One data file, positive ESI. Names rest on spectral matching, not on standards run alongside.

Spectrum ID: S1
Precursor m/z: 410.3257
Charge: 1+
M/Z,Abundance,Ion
105.0674,30,
109.0989,44,
121.1013,37,C9H13+
133.1009,46,C10H13+
135.1172,59,C10H15+
147.1167,49,C11H15+
149.1323,45,C11H17+
159.1156,27,C12H15+
161.1317,53,C12H17+
163.1467,48,C12H19+
181.1202,36,C11H17O2+
193.1218,28,
195.1379,61,C12H19O2+
207.1327,40,
215.1785,68,C16H23+
221.1521,25,C14H21O2+
229.1944,30,
243.2082,59,
247.1661,51,
261.1863,36,
321.2574,50,C24H33+ (H11NO4 lost)
339.2677,110,C24H35O+ (H9NO3 lost)
340.2701,27,
357.2777,999,C24H37O2+ (2 H2O + NH3 lost)
358.2805,315,
359.2856,55,
375.2878,86,C24H39O3+ (H2O + NH3 lost)
410.3248,82,C24H44NO4+ (precursor)
Level 2: Deoxycholic acid | C24H40O4 | [M+NH4]+ | CC(CCC(=O)O)C1CCC2C3CCC4CC(O)CCC4(C)C3CC(O)C12C The spectrum does not separate it from ChenoDeoxyCholic acid (CC(CCC(=O)O)C1CCC2C3C(O)CC4CC(O)CCC4(C)C3CCC12C). (Lipids and lipid-like molecules / Steroids and steroid derivatives). It comes off at 437 s.

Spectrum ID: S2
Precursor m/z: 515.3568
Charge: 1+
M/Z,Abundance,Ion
172.0755,33,
185.0829,38,
244.1699,69,C16H22NO+
245.1785,34,
256.1663,425,
257.1664,75,
258.1835,999,C17H24NO+
259.1871,131,
260.1639,241,C16H22NO2+
270.1850,74,C18H24NO+
271.1855,44,
The ion is C34H47N2O2+. It comes off at 400 s.

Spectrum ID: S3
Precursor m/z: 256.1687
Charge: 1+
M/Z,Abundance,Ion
130.0641,32,C9H8N+
158.0594,33,C10H8NO+ (C7H14 lost)
159.0674,777,
160.0729,110,
168.0800,78,C12H10N+ (C5H12O lost)
172.0747,481,C11H10NO+ (C6H12 lost)
173.0803,90,
174.0870,27,
175.0607,50,
183.0645,19,
184.0753,511,C12H10NO+ (C5H12 lost)
185.0823,228,C12H11NO+•
186.0899,96,C12H12NO+ (C5H10 lost)
198.0918,36,C13H12NO+ (C4H10 lost)
256.1685,999,C17H22NO+ (precursor)
Precursor ion composition C17H22NO+; no structure assigned. Co-elutes with S2, which gives this ion as a fragment: possibly formed in the source. It comes off at 401 s.

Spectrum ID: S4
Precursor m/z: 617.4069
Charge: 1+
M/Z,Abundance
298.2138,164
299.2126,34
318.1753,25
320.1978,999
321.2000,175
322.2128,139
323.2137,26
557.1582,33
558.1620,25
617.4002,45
The ion is C40H54N2NaO2+. Class: Prenol lipids. It comes off at 455 s.

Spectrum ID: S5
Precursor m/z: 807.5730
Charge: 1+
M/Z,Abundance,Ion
415.2796,999,
416.2816,275,
417.2831,38,
433.2946,140,C26H41O5+
434.2941,40,
807.5734,257,C48H80NaO8+ (precursor)
The ion is C48H80NaO8+. Class: Steroids and steroid derivatives. It comes off at 438 s.

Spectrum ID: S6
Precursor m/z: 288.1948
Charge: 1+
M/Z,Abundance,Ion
130.0665,17,
144.0423,27,
147.0677,13,
158.0581,15,C10H8NO+
159.0670,309,
160.0712,44,
162.0529,74,
172.0753,44,C11H10NO+
173.0807,22,
175.0607,35,C10H9NO2+•
186.0901,70,C12H12NO+
187.0919,8,
188.0703,10,
200.1062,24,C13H14NO+ (C5H12O lost)
214.1170,14,
228.1329,10,
270.1879,10,
271.1840,10,
286.1770,23,
286.2120,17,
288.1945,999,C18H26NO2+ (precursor)
The ion is C18H26NO2+. Class: Quinolines and derivatives. It comes off at 435 s.

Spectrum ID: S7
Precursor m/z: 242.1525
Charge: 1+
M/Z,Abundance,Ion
130.0634,36,C9H8N+
158.0581,53,C10H8NO+ (C6H12 lost)
159.0671,781,
160.0714,65,
168.0775,34,
172.0744,188,C11H10NO+ (C5H10 lost)
173.0822,47,
182.0952,23,
183.0671,25,
184.0734,179,
185.0798,66,
186.0907,41,C12H12NO+ (C4H8 lost)
187.0951,18,
196.0758,16,
198.0897,190,C13H12NO+ (C3H8 lost)
199.0951,44,
200.1011,23,
211.1011,19,
242.1524,999,C16H20NO+ (precursor)
The ion is C16H20NO+. Class: Quinolines and derivatives. It comes off at 363 s.

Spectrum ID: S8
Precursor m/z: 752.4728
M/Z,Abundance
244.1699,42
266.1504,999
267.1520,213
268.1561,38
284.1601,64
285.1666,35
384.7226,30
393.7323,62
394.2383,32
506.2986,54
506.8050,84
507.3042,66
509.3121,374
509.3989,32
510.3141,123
Unknown. It comes off at 372 s.

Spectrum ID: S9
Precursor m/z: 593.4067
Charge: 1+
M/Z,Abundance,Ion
185.0820,33,
296.2005,277,C20H26NO+
297.2032,69,
298.2162,999,C20H28NO+
299.2183,191,
C38H54N2NaO2+; most likely C19H27NO as [2M+Na]+. No structure assigned. Class: Quinolines and derivatives. This ion alone may not settle the call. It comes off at 453 s.

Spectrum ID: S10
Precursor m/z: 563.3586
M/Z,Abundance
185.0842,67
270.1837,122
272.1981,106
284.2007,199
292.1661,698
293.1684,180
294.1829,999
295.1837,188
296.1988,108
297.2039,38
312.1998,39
No confident match or formula. It comes off at 430 s.

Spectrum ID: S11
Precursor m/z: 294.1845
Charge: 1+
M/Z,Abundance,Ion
117.9615,24,
130.0696,21,
158.9671,26,
159.0670,389,
160.0730,61,
168.0799,146,C12H10N+
169.0859,22,
170.0625,27,
172.0760,147,C11H10NO+
173.0818,79,
183.0681,35,
184.0751,999,C12H10NO+
185.0829,566,C12H11NO+•
186.0867,82,
197.0838,24,
198.0924,87,
199.1031,27,
210.0905,53,C14H12NO+ (C6H12 lost)
212.1036,35,
224.1005,31,
292.1645,54,
294.1844,936,C20H24NO+ (precursor)
Formula only (level 4): C20H23NO, [M+H]+. It comes off at 425 s.

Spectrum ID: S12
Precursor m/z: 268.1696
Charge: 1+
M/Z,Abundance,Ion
130.0657,14,
145.0499,12,
158.0589,28,C10H8NO+
159.0679,522,
160.0717,70,
161.0711,11,
172.0750,77,C11H10NO+ (C7H12 lost)
173.0806,35,
182.0961,15,
183.0671,23,
184.0743,104,C12H10NO+ (C6H12 lost)
186.0891,11,
197.0806,13,
198.0913,119,C13H12NO+ (C5H10 lost)
199.0971,72,C13H13NO+•
200.1043,13,
212.1057,14,
266.1519,13,
268.1698,999,C18H22NO+ (precursor)
The ion is C18H22NO+. Class: Quinolines and derivatives. It comes off at 370 s.

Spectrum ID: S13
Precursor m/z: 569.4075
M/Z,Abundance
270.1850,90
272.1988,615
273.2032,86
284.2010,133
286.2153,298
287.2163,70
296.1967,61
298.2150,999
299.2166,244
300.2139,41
No confident match or formula. It comes off at 454 s.

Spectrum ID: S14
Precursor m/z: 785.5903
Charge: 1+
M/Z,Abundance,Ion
135.1156,21,
147.1157,30,
149.1313,51,C11H17+
161.1327,66,C12H17+
175.1455,42,
195.1364,35,
201.1651,21,
207.1352,20,
215.1781,67,C16H23+
221.1541,46,C14H21O2+
229.1945,37,
235.1700,30,
243.2105,24,
247.1691,34,
275.2006,29,
321.2543,34,
339.2658,87,C24H35O+
357.2784,999,C24H37O2+
358.2807,308,
359.2857,41,
375.2895,172,C24H39O3+
376.2926,51,
393.2992,39,
767.5783,57,C48H79O7+ (H2O lost)
785.5946,167,C48H81O8+ (precursor)
The ion is C48H81O8+. Class: Steroids and steroid derivatives. It comes off at 437 s.
Candidates for C24H40O4 [2M+H]+, with the chance of each: 30% ChenoDeoxyCholic acid, CC(CCC(=O)O)C1CCC2C3C(O)CC4CC(O)CCC4(C)C3CCC12C; 6% Hyodeoxycholic acid, CC(CCC(=O)O)C1CCC2C3CC(O)C4CC(O)CCC4(C)C3CCC12C; 64% something else

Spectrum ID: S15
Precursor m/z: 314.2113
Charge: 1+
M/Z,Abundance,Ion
132.0448,46,C8H6NO+
158.0600,56,C10H8NO+
159.0677,186,
160.0740,75,
162.0533,55,C9H8NO2+
172.0759,161,C11H10NO+
173.0814,34,
174.0531,53,C10H8NO2+
175.0642,37,
176.0625,56,
183.0651,58,
186.0921,49,
198.0915,38,C13H12NO+
199.0981,32,C13H13NO+•
200.1132,38,
216.1017,66,C13H14NO2+ (C7H14 lost)
226.1184,24,
296.2004,39,C20H26NO+ (H2O lost)
314.2116,999,C20H28NO2+ (precursor)
The ion is C20H28NO2+. It comes off at 456 s.

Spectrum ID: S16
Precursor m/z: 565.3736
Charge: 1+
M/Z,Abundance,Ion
270.1851,25,
272.1994,109,
273.1979,27,
284.2006,30,
292.1669,101,
293.1643,30,
294.1812,999,C18H25NNaO+
295.1828,210,
296.1970,76,C18H27NNaO+
297.1991,22,
312.1917,36,
435.7750,21,
565.3741,24,C36H50N2NaO2+ (precursor)
The ion is C36H50N2NaO2+. It comes off at 431 s.

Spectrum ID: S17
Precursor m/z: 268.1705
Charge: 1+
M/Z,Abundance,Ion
130.0640,23,C9H8N+
145.0514,30,
154.0639,13,
156.0799,14,
158.0600,46,C10H8NO+
159.0682,533,
160.0383,17,
160.0726,59,
172.0755,155,C11H10NO+ (C7H12 lost)
173.0814,27,
177.0410,42,
183.0677,216,C12H9NO+•
184.0751,204,C12H10NO+ (C6H12 lost)
185.0820,51,
186.0901,29,C12H12NO+ (C6H10 lost)
196.0755,148,C13H10NO+ (C5H12 lost)
197.0812,54,
198.0909,76,C13H12NO+ (C5H10 lost)
199.0966,27,
210.0916,506,C14H12NO+ (C4H10 lost)
211.0973,205,
212.1025,24,
224.1067,41,C15H14NO+ (C3H8 lost)
225.1119,16,
268.1706,999,C18H22NO+ (precursor)
Level 4: C18H22NO+. It comes off at 415 s.

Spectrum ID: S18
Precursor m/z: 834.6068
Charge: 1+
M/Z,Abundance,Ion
337.2505,52,C24H33O+
355.2626,999,C24H35O2+
356.2654,260,
357.2684,45,
373.2717,555,C24H37O3+
374.2760,130,
375.2765,22,
391.2836,24,
426.3210,410,C24H44NO5+
427.3225,115,
431.2755,72,C26H39O5+
817.5812,240,C48H81O10+ (NH3 lost)
818.5856,127,C48H82O10+•
819.5900,49,
834.6094,52,C48H84NO10+ (precursor)
The ion is C48H84NO10+. Class: Steroids and steroid derivatives. It comes off at 379 s.

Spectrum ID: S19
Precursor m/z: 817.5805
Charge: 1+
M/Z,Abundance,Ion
213.1575,60,
245.1527,71,C16H21O2+
337.2507,127,C24H33O+
355.2602,999,C24H35O2+
356.2665,341,
357.2675,70,
373.2729,582,C24H37O3+
374.2776,216,
391.2809,70,C24H39O4+
799.5715,183,C48H79O9+ (H2O lost)
800.5565,54,
817.5818,414,C48H81O10+ (precursor)
The ion is C48H81O10+. Class: Steroids and steroid derivatives. It comes off at 379 s.

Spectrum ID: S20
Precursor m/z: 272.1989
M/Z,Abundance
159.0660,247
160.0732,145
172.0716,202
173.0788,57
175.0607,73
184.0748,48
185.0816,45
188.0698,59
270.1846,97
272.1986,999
Not annotated. It comes off at 467 s.

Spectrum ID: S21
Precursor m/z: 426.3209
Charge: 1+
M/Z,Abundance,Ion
119.0830,23,
133.1004,28,C10H13+
145.0997,48,C11H13+
147.1167,46,C11H15+
159.1147,45,
161.1314,26,C12H17+
171.1158,33,C13H15+
173.1304,27,C13H17+
175.1470,24,
185.1316,61,C14H17+
199.1462,48,C15H19+
213.1621,69,C16H21+
227.1377,24,
227.1785,37,C17H23+
239.1774,31,
245.1504,40,
254.2014,32,
259.1692,28,
261.1845,28,
337.2498,59,C24H33O+ (H11NO4 lost)
355.2623,999,C24H35O2+ (H9NO3 lost)
356.2650,222,
357.2671,32,
373.2729,780,C24H37O3+ (2 H2O + NH3 lost)
374.2743,206,
391.2821,51,C24H39O4+ (H2O + NH3 lost)
392.2811,23,
426.3188,102,C24H44NO5+ (precursor)
Putatively cholic acid (C24H40O5, [M+NH4]+): CC(CCC(=O)O)C1CCC2C3C(O)CC4CC(O)CCC4(C)C3CC(O)C12C May be an in-source fragment of S18. It comes off at 379 s.

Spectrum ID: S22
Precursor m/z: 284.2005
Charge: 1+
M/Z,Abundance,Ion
130.0640,13,
158.0585,29,C10H8NO+
159.0680,579,
160.0727,77,
172.0761,583,C11H10NO+
173.0817,157,
174.0848,16,
175.0626,22,
184.0753,32,C12H10NO+
185.0825,28,
186.0891,71,
198.0900,69,C13H12NO+ (C6H14 lost)
199.0972,15,
200.1048,21,
284.2012,999,C19H26NO+ (precursor)
The ion is C19H26NO+. Class: Quinolines and derivatives. It comes off at 427 s.

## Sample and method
Study organism: Mus musculus
Instrument: maXis 4G
Run details: material: microbial isolate extract
Title: Subset of metabolome from diseased human lung for protocol example
Accession: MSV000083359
